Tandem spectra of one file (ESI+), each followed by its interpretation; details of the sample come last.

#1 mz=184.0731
pk 184.0732 100.0 C5H15NO4P+ (precursor)
pk 86.0969 36.8 C5H12N+ (loss of H3PO4)
pk 124.9999 19.4 C2H6O4P+ (loss of C3H9N)
pk 60.0815 7.8 C3H10N+
pk 119.9679 1.2
pk 71.0735 1.2
pk 118.9676 1.2
pk 104.1072 1.1
pk 98.9843 0.9
Identity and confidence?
Ion formula C5H15NO4P+; adduct and structure open. May be an in-source fragment. (p = 1.00). tR 1366 s.

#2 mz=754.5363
pk 184.0733 100.0 C5H15NO4P+
pk 57.0706 30.0 C4H9+
pk 71.0861 28.4 C5H11+
pk 85.1017 20.6 C6H13+
pk 57.0342 12.8 C3H5O+
pk 164.0083 6.3
pk 86.0969 5.5 C5H12N+
pk 120.9663 4.2
pk 330.2783 2.5
pk 95.0860 2.1
pk 124.9999 1.7
pk 67.0549 1.6
pk 69.0705 1.6
pk 81.0704 1.5
pk 83.0862 1.5
pk 591.5338 1.4
pk 99.1175 1.4
pk 613.5242 1.2
What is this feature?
PC 34:4, C42H76NO8P, [M+H]+; phosphatidylcholine by its class-specific fragments. tR 1370 s.

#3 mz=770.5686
pk 184.0732 100.0 C5H15NO4P+
pk 95.0860 76.1 C7H11+
pk 81.0705 60.8 C6H9+
pk 57.0706 49.8 C4H9+
pk 71.0862 47.0 C5H11+
pk 629.5512 40.9 C41H73O4+
pk 93.0703 40.6 C7H9+
pk 85.1017 33.7 C6H13+
pk 97.1015 33.3 C7H13+
pk 109.1016 33.1 C8H13+
pk 107.0856 32.3 C8H11+
pk 67.0549 32.1 C5H7+
pk 121.1013 29.3 C9H13+
pk 83.0861 28.1 C6H11+
pk 69.0705 27.5 C5H9+
pk 163.1480 24.1 C12H19+
pk 79.0548 21.1 C6H7+
pk 123.1170 17.0 C9H15+
Best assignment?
Ion formula C43H81NO8P+; adduct and structure open. Likely class: Glycerophospholipids. (p = 1.00). tR 1372 s.

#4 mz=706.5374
pk 95.0859 100.0 C7H11+
pk 57.0707 95.1 C4H9+
pk 565.5190 87.6 C36H69O4+
pk 71.0862 82.6 C5H11+
pk 81.0704 76.7 C6H9+
pk 109.1015 67.0 C8H13+
pk 83.0860 60.9 C6H11+
pk 97.1015 54.0 C7H13+
pk 85.1018 52.2 C6H13+
pk 123.1170 41.3 C9H15+
pk 69.0705 38.1 C5H9+
pk 67.0549 25.1 C5H7+
pk 111.1170 23.6 C8H15+
pk 137.1325 22.6 C10H17+
pk 184.0731 14.5 C5H15NO4P+
pk 55.0550 13.7 C4H7+
pk 268.2633 10.1
pk 239.2368 9.6 C16H31O+
Annotation?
Ion formula C38H77NO8P+; adduct and structure open. Likely class: Glycerophospholipids. (p = 0.98). tR 1374 s.

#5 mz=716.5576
pk 57.0707 100.0 C4H9+
pk 184.0733 96.7 C5H15NO4P+
pk 71.0862 86.7 C5H11+
pk 85.1017 57.8 C6H13+
pk 57.0343 37.3 C3H5O+
pk 97.1017 7.9 C7H13+
pk 83.0861 7.8 C6H11+
pk 69.0705 7.6 C5H9+
pk 81.0703 6.5 C6H9+
pk 95.0861 5.4 C7H11+
pk 86.0969 4.4 C5H12N+
pk 575.5385 4.2
pk 306.2782 4.1
pk 92.0303 3.4
pk 109.1014 3.3
pk 67.0548 3.1
pk 75.0444 2.9
pk 111.1171 2.8
Best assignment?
Level 3: PC O-32:2 | C40H78NO7P | [M+H]+. tR 1375 s.

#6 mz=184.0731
pk 184.0732 100.0 C5H15NO4P+ (precursor)
pk 86.0969 38.6 C5H12N+ (loss of H3PO4)
pk 124.9999 22.4 C2H6O4P+ (loss of C3H9N)
pk 60.0815 9.1 C3H10N+
pk 98.9844 1.1
pk 104.1073 1.0
pk 119.9684 0.8
pk 118.9676 0.7
pk 71.0733 0.7
pk 141.9835 0.5
Best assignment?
Ion formula C5H15NO4P+; adduct and structure open. May be an in-source fragment. (p = 1.00). tR 1377 s.

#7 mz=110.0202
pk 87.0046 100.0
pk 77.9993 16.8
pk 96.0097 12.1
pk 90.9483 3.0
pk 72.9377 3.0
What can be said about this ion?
No annotation. tR 1379 s.

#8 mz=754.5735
pk 184.0733 100.0 C5H15NO4P+
pk 57.0706 62.8 C4H9+
pk 71.0861 61.5 C5H11+
pk 85.1017 44.5 C6H13+
pk 57.0342 26.5 C3H5O+
pk 164.0083 10.6
pk 120.9663 8.4
pk 86.0969 5.7 C5H12N+
pk 95.0858 5.2 C7H11+
pk 330.2798 5.0 C22H36NO+
pk 83.0860 3.2
pk 75.0446 3.2
pk 81.0704 3.1
pk 99.1173 3.1
pk 69.0706 2.7
pk 97.1016 2.6
pk 67.0548 2.2
pk 591.5338 2.2
What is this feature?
Formula only (level 4): ion C43H81NO7P+; adduct uncertain. tR 1382 s.

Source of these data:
Species: Caenorhabditis elegans
Acquired on: Q Exactive HF
Sample metadata: method: MS2 acquisition: top5; genotype: wild type (N2); material: spent medium (exo-metabolome)
Study: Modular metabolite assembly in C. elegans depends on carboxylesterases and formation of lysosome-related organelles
